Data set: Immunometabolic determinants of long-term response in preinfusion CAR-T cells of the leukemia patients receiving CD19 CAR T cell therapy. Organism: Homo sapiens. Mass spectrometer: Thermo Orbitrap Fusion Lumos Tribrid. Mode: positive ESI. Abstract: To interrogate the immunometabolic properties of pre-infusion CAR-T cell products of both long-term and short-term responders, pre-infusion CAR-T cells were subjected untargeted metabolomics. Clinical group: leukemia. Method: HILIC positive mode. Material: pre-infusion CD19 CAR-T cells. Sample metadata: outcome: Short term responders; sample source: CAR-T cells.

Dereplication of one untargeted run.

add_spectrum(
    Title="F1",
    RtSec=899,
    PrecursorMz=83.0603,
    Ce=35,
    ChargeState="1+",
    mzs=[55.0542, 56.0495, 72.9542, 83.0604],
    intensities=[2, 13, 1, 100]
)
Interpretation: The ion is C4H7N2+. Possibly formed in the source. Estimated probability 1.00.

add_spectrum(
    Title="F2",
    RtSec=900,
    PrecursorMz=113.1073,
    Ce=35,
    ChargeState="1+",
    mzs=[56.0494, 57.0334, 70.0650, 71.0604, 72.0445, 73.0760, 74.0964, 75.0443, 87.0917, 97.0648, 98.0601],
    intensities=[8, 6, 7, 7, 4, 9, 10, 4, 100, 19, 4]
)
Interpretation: The ion is C6H13N2+. Estimated probability 1.00.

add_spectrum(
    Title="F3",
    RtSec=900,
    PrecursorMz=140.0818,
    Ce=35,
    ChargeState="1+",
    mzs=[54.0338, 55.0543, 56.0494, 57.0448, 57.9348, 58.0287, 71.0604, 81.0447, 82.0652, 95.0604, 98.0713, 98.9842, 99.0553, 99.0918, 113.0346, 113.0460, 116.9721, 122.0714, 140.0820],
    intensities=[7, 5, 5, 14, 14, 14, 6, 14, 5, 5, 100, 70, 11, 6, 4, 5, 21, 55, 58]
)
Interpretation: Likely formula C6H9N3O ([M+H]+, ion C6H10N3O+). Class: Organonitrogen compounds. Estimated probability 0.96.
Chance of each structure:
N-(3-methyl-1H-imidazol-3-ium-5-yl)acetamide, CC(=O)Nc1c[n+](C)c[nH]1 as [M+H]+, p=5%
N-(1-methylpyrazol-4-yl)acetamide, CC(=O)Nc1cnn(C)c1 as [M+H]+, p=5%
something else, p=90%

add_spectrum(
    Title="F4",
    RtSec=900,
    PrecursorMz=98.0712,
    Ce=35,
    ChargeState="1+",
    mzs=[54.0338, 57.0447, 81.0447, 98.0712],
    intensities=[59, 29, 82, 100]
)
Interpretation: Assigned ions: 81.0447 C4H5N2+, 57.0447 C2H5N2+, 54.0338 C3H4N+. The ion is C4H8N3+. Estimated probability 1.00.

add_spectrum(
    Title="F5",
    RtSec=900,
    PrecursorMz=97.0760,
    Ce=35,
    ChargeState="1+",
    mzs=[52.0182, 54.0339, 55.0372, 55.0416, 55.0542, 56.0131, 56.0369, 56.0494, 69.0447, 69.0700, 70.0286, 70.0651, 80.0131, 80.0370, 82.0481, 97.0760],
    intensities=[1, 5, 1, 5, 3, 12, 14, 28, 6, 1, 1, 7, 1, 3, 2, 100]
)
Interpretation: The ion is C5H9N2+. Class: Azoles. Estimated probability 1.00.

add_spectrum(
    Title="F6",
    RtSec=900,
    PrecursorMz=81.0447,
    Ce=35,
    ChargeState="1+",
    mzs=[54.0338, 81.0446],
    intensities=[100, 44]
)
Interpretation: Likely formula C4H4N2 ([M+H]+, ion C4H5N2+). Estimated probability 0.91.
Chance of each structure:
Pyrimidine, c1cncnc1 as [M+H]+, p=18%
1H-imidazol-5-ylmethanol, OCc1cnc[nH]1 as [M+H-H2O]+, p=7%
Pyrazine, c1cnccn1 as [M+H]+, p=3%
something else, p=72%
